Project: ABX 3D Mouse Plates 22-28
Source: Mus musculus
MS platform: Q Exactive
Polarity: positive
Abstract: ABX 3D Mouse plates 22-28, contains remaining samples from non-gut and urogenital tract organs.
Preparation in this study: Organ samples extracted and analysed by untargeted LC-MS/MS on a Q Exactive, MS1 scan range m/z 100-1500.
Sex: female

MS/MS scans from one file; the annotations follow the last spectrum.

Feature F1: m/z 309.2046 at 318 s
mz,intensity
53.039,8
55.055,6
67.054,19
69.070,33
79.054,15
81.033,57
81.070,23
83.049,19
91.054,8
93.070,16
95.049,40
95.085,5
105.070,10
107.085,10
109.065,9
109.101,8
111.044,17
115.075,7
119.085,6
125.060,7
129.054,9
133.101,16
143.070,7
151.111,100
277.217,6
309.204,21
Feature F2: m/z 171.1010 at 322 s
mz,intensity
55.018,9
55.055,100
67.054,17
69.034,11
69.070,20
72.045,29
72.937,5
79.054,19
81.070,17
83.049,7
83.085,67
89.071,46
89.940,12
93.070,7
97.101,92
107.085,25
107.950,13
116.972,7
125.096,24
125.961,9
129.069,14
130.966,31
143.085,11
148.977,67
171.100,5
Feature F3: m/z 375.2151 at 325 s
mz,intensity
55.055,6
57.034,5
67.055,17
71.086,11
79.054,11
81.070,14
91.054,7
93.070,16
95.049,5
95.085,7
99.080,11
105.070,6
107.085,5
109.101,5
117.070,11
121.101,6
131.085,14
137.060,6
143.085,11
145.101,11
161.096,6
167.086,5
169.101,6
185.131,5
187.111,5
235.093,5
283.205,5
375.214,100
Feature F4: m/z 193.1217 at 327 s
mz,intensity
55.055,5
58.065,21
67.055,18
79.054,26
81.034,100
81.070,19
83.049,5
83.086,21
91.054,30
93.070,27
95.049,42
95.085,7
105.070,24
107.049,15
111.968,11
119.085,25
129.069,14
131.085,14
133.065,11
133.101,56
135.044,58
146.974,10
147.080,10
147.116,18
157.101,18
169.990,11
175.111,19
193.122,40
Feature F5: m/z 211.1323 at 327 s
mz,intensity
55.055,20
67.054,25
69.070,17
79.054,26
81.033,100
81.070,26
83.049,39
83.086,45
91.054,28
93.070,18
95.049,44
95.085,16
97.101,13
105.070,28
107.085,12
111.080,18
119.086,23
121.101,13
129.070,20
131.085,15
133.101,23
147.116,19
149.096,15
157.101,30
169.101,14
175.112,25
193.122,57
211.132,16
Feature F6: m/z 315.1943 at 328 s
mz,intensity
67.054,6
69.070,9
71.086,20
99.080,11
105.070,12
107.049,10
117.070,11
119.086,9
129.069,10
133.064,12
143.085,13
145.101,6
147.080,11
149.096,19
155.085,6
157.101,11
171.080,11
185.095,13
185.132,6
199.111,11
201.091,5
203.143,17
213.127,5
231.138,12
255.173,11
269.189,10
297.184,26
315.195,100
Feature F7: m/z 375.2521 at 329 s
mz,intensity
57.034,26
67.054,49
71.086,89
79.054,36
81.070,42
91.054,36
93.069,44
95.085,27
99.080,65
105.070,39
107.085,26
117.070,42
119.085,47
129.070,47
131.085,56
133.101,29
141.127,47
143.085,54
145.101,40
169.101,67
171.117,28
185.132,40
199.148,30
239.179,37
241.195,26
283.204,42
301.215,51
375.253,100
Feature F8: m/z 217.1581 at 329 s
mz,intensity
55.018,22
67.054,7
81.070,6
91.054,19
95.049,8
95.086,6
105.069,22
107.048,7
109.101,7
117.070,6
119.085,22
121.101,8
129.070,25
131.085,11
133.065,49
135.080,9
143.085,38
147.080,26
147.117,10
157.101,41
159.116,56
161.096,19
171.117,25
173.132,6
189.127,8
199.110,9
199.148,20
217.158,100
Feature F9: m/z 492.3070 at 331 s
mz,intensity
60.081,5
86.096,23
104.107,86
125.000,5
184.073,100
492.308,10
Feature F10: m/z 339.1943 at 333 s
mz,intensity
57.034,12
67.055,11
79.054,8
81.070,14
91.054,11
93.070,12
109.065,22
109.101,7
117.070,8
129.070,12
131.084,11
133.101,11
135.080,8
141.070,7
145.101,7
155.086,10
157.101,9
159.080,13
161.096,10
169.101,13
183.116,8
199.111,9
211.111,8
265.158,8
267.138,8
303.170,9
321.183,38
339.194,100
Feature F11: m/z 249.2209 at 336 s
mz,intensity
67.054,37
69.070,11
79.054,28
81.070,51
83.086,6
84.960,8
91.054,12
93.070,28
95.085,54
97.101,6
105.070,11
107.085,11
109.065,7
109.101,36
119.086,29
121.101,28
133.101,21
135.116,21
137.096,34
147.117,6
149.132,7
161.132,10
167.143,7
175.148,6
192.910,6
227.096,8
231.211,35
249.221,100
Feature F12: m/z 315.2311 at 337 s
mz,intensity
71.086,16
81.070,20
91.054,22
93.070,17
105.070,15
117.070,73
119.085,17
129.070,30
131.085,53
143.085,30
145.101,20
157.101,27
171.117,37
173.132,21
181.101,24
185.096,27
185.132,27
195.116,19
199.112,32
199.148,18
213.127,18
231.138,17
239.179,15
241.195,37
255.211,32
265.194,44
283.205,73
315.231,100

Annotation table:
F1 (309.2046): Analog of FA 18:3;O; mass difference +13.9793, +O -H2. Formula C18H28O4, [M+H]+. Likely change: CH2 oxidized to a carbonyl. Treat the relationship as a lead only.
Peak assignments: 309.204 C18H29O4+ precursor; 151.111 C10H15O+ (C8H14O3 lost); 133.101 C10H13+ (C8H16O4 lost); 125.060 C7H9O2+ (C11H20O2 lost); 119.085 C9H11+ (C9H18O4 lost); 111.044 C6H7O2+ (C12H22O2 lost); 109.101 C8H13+; 109.065 C7H9O+; 107.085 C8H11+; 105.070 C8H9+; 95.085 C7H11+; 95.049 C6H7O+; 93.070 C7H9+; 91.054 C7H7+; 83.049 C5H7O+; 81.070 C6H9+; 81.033 C5H5O+; 79.054 C6H7+; 69.070 C5H9+; 67.054 C5H7+; 55.055 C4H7+
F2 (171.1010): Ion formula C9H15O3+; adduct and structure open. Likely class: Lactones.
Peak assignments: 171.100 C9H15O3+ precursor; 125.096 C8H13O+ (CH2O2 lost); 107.085 C8H11+ (CH2O2 + H2O lost); 97.101 C7H13+ (C2H2O3 lost); 93.070 C7H9+ (C2H6O3 lost); 83.085 C6H11+ (C3H4O3 lost); 83.049 C5H7O+ (C4H8O2 lost); 81.070 C6H9+ (C3H6O3 lost); 79.054 C6H7+ (C3H8O3 lost); 69.070 C5H9+ (C4H6O3 lost); 69.034 C4H5O+ (C5H10O2 lost); 67.054 C5H7+ (C4H8O3 lost); 55.055 C4H7+ (C5H8O3 lost); 55.018 C3H3O+ (C6H12O2 lost)
F3 (375.2151): Ion formula probably C22H31O5+. Another ion of the same compound would help confirm this.
Peak assignments: 375.214 C22H31O5+ precursor; 283.205 C20H27O+ (C2H4O4 lost); 187.111 C13H15O+ (C9H16O4 lost); 169.101 C13H13+; 167.086 C13H11+; 161.096 C11H13O+; 145.101 C11H13+; 143.085 C11H11+; 137.060 C8H9O2+; 131.085 C10H11+; 121.101 C9H13+; 117.070 C9H9+; 109.101 C8H13+; 107.085 C8H11+; 105.070 C8H9+; 99.080 C6H11O+; 95.085 C7H11+; 95.049 C6H7O+; 93.070 C7H9+; 91.054 C7H7+; 81.070 C6H9+; 79.054 C6H7+; 71.086 C5H11+; 67.055 C5H7+; 57.034 C3H5O+; 55.055 C4H7+
F4 (193.1217): Ion formula C12H17O2+; adduct and structure open.
Ranked candidates for C12H18O3 [M+H-H2O]+: 2-furan-octanoic acid, O=C(O)CCCCCCCc1ccco1 (36%); Jasmonic acid, CCC=CCC1C(=O)CCC1CC(=O)O (5%); none of these (59%)
Peak assignments: 193.122 C12H17O2+ precursor; 175.111 C12H15O+ (H2O lost); 157.101 C12H13+ (2 H2O lost); 147.116 C11H15+ (CH2O2 lost); 147.080 C10H11O+ (C2H6O lost); 135.044 C8H7O2+ (C4H10 lost); 133.101 C10H13+ (C2H4O2 lost); 133.065 C9H9O+ (C3H8O lost); 131.085 C10H11+ (C2H6O2 lost); 129.069 C10H9+ (C2H8O2 lost); 119.085 C9H11+ (C3H6O2 lost); 107.049 C7H7O+ (C5H10O lost); 105.070 C8H9+ (C4H8O2 lost); 95.085 C7H11+ (C5H6O2 lost); 95.049 C6H7O+ (C6H10O lost); 93.070 C7H9+ (C5H8O2 lost); 91.054 C7H7+ (C5H10O2 lost); 83.086 C6H11+ (C6H6O2 lost); 83.049 C5H7O+ (C7H10O lost); 81.070 C6H9+ (C6H8O2 lost); 81.034 C5H5O+ (C7H12O lost); 79.054 C6H7+ (C6H10O2 lost); 67.055 C5H7+ (C7H10O2 lost); 55.055 C4H7+ (C8H10O2 lost)
F5 (211.1323): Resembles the [M+H-H2O]+ spectrum of Dodecanedioic acid (O=C(O)CCCCCCCCCCC(=O)O, m/z 213.1485); the precursor differs by -H2. That gives C12H19O3+. Treat the relationship as a lead only.
Peak assignments: 211.132 C12H19O3+ precursor; 157.101 C12H13+ (3 H2O lost); 149.096 C10H13O+ (C2H6O2 lost); 147.116 C11H15+ (CH2O2 + H2O lost); 133.101 C10H13+ (C2H6O3 lost); 131.085 C10H11+ (C2H8O3 lost); 129.070 C10H9+ (C2H10O3 lost); 121.101 C9H13+ (C3H6O3 lost); 119.086 C9H11+ (C3H8O3 lost); 111.080 C7H11O+ (C5H8O2 lost); 107.085 C8H11+ (C4H8O3 lost); 105.070 C8H9+ (C4H10O3 lost); 97.101 C7H13+ (C5H6O3 lost); 95.085 C7H11+ (C5H8O3 lost); 95.049 C6H7O+ (C6H12O2 lost); 93.070 C7H9+ (C5H10O3 lost); 91.054 C7H7+ (C5H12O3 lost); 83.086 C6H11+ (C6H8O3 lost); 83.049 C5H7O+ (C7H12O2 lost); 81.070 C6H9+ (C6H10O3 lost); 81.033 C5H5O+ (C7H14O2 lost); 79.054 C6H7+ (C6H12O3 lost); 69.070 C5H9+ (C7H10O3 lost); 67.054 C5H7+ (C7H12O3 lost); 55.055 C4H7+ (C8H12O3 lost)
F6 (315.1943): Ion formula C20H27O3+; adduct and structure open.
Peak assignments: 315.195 C20H27O3+ precursor; 297.184 C20H25O2+ (H2O lost); 269.189 C19H25O+ (CH2O2 lost); 255.173 C18H23O+ (C2H4O2 lost); 231.138 C15H19O2+ (C5H8O lost); 213.127 C15H17O+ (C5H10O2 lost); 203.143 C14H19O+ (C6H8O2 lost); 201.091 C13H13O2+ (C7H14O lost); 199.111 C14H15O+ (C6H12O2 lost); 185.132 C14H17+ (C6H10O3 lost); 185.095 C13H13O+ (C7H14O2 lost); 171.080 C12H11O+ (C8H16O2 lost); 157.101 C12H13+ (C8H14O3 lost); 155.085 C12H11+ (C8H16O3 lost); 149.096 C10H13O+ (C10H14O2 lost); 147.080 C10H11O+ (C10H16O2 lost); 145.101 C11H13+ (C9H14O3 lost); 143.085 C11H11+ (C9H16O3 lost); 133.064 C9H9O+ (C11H18O2 lost); 129.069 C10H9+ (C10H18O3 lost); 119.086 C9H11+ (C11H16O3 lost); 117.070 C9H9+ (C11H18O3 lost); 107.049 C7H7O+; 105.070 C8H9+; 99.080 C6H11O+; 71.086 C5H11+; 69.070 C5H9+; 67.054 C5H7+
F7 (375.2521): Ion formula C23H35O4+; adduct and structure open.
Peak assignments: 375.253 C23H35O4+ precursor; 301.215 C20H29O2+ (C3H6O2 lost); 283.204 C20H27O+ (C3H8O3 lost); 241.195 C18H25+ (C5H10O4 lost); 239.179 C18H23+ (C5H12O4 lost); 199.148 C15H19+ (C8H16O4 lost); 185.132 C14H17+ (C9H18O4 lost); 171.117 C13H15+; 169.101 C13H13+; 145.101 C11H13+; 143.085 C11H11+; 141.127 C9H17O+; 133.101 C10H13+; 131.085 C10H11+; 129.070 C10H9+; 119.085 C9H11+; 117.070 C9H9+; 107.085 C8H11+; 105.070 C8H9+; 99.080 C6H11O+; 95.085 C7H11+; 93.069 C7H9+; 91.054 C7H7+; 81.070 C6H9+; 79.054 C6H7+; 71.086 C5H11+; 67.054 C5H7+; 57.034 C3H5O+
F8 (217.1581): Ion formula C15H21O+; adduct and structure open.
Peak assignments: 217.158 C15H21O+ precursor; 199.148 C15H19+ (H2O lost); 189.127 C13H17O+ (C2H4 lost); 173.132 C13H17+ (C2H4O lost); 171.117 C13H15+ (C2H6O lost); 161.096 C11H13O+ (C4H8 lost); 159.116 C12H15+ (C3H6O lost); 157.101 C12H13+ (C3H8O lost); 147.117 C11H15+ (C4H6O lost); 147.080 C10H11O+ (C5H10 lost); 143.085 C11H11+ (C4H10O lost); 135.080 C9H11O+ (C6H10 lost); 133.065 C9H9O+ (C6H12 lost); 131.085 C10H11+ (C5H10O lost); 129.070 C10H9+ (C5H12O lost); 121.101 C9H13+ (C6H8O lost); 119.085 C9H11+ (C6H10O lost); 117.070 C9H9+ (C6H12O lost); 109.101 C8H13+ (C7H8O lost); 107.048 C7H7O+ (C8H14 lost); 105.069 C8H9+ (C7H12O lost); 95.086 C7H11+ (C8H10O lost); 95.049 C6H7O+ (C9H14 lost); 91.054 C7H7+ (C8H14O lost); 81.070 C6H9+ (C9H12O lost); 67.054 C5H7+ (C10H14O lost); 55.018 C3H3O+ (C12H18 lost)
F9 (492.3070): lysophosphatidylcholine; LPC 16:2; C24H46NO7P; [M+H]+.
Peak assignments: 492.308 C24H47NO7P+ precursor; 184.073 C5H15NO4P+; 125.000 C2H6O4P+; 104.107 C5H14NO+; 86.096 C5H12N+; 60.081 C3H10N+
F10 (339.1943): Ion formula C22H27O3+; adduct and structure open.
Peak assignments: 339.194 C22H27O3+ precursor; 321.183 C22H25O2+ (H2O lost); 267.138 C18H19O2+ (C4H8O lost); 265.158 C19H21O+ (C3H6O2 lost); 211.111 C15H15O+ (C7H12O2 lost); 199.111 C14H15O+ (C8H12O2 lost); 183.116 C14H15+ (C8H12O3 lost); 169.101 C13H13+ (C9H14O3 lost); 161.096 C11H13O+ (C11H14O2 lost); 159.080 C11H11O+ (C11H16O2 lost); 157.101 C12H13+ (C10H14O3 lost); 155.086 C12H11+ (C10H16O3 lost); 145.101 C11H13+ (C11H14O3 lost); 141.070 C11H9+ (C11H18O3 lost); 135.080 C9H11O+; 133.101 C10H13+; 131.084 C10H11+; 129.070 C10H9+; 117.070 C9H9+; 109.101 C8H13+; 109.065 C7H9O+; 93.070 C7H9+; 91.054 C7H7+; 81.070 C6H9+; 79.054 C6H7+; 67.055 C5H7+; 57.034 C3H5O+
F11 (249.2209): Ion formula C17H29O+; adduct and structure open.
Peak assignments: 249.221 C17H29O+ precursor; 231.211 C17H27+ (H2O lost); 175.148 C13H19+ (C4H10O lost); 167.143 C11H19O+ (C6H10 lost); 161.132 C12H17+ (C5H12O lost); 149.132 C11H17+ (C6H12O lost); 147.117 C11H15+ (C6H14O lost); 137.096 C9H13O+ (C8H16 lost); 135.116 C10H15+ (C7H14O lost); 133.101 C10H13+ (C7H16O lost); 121.101 C9H13+ (C8H16O lost); 119.086 C9H11+ (C8H18O lost); 109.101 C8H13+ (C9H16O lost); 109.065 C7H9O+ (C10H20 lost); 107.085 C8H11+ (C9H18O lost); 105.070 C8H9+ (C9H20O lost); 97.101 C7H13+ (C10H16O lost); 95.085 C7H11+ (C10H18O lost); 93.070 C7H9+ (C10H20O lost); 91.054 C7H7+ (C10H22O lost); 83.086 C6H11+ (C11H18O lost); 81.070 C6H9+ (C11H20O lost); 79.054 C6H7+ (C11H22O lost); 69.070 C5H9+ (C12H20O lost); 67.054 C5H7+ (C12H22O lost)
F12 (315.2311): Ion formula C21H31O2+; adduct and structure open.
Peak assignments: 315.231 C21H31O2+ precursor; 283.205 C20H27O+ (CH4O lost); 265.194 C20H25+ (CH6O2 lost); 255.211 C19H27+ (C2H4O2 lost); 241.195 C18H25+ (C3H6O2 lost); 239.179 C18H23+ (C3H8O2 lost); 231.138 C15H19O2+ (C6H12 lost); 213.127 C15H17O+ (C6H14O lost); 199.148 C15H19+ (C6H12O2 lost); 199.112 C14H15O+ (C7H16O lost); 185.132 C14H17+ (C7H14O2 lost); 185.096 C13H13O+ (C8H18O lost); 173.132 C13H17+ (C8H14O2 lost); 171.117 C13H15+ (C8H16O2 lost); 157.101 C12H13+ (C9H18O2 lost); 145.101 C11H13+ (C10H18O2 lost); 143.085 C11H11+ (C10H20O2 lost); 131.085 C10H11+ (C11H20O2 lost); 129.070 C10H9+ (C11H22O2 lost); 119.085 C9H11+ (C12H20O2 lost); 117.070 C9H9+ (C12H22O2 lost); 105.070 C8H9+; 93.070 C7H9+; 91.054 C7H7+; 81.070 C6H9+; 71.086 C5H11+
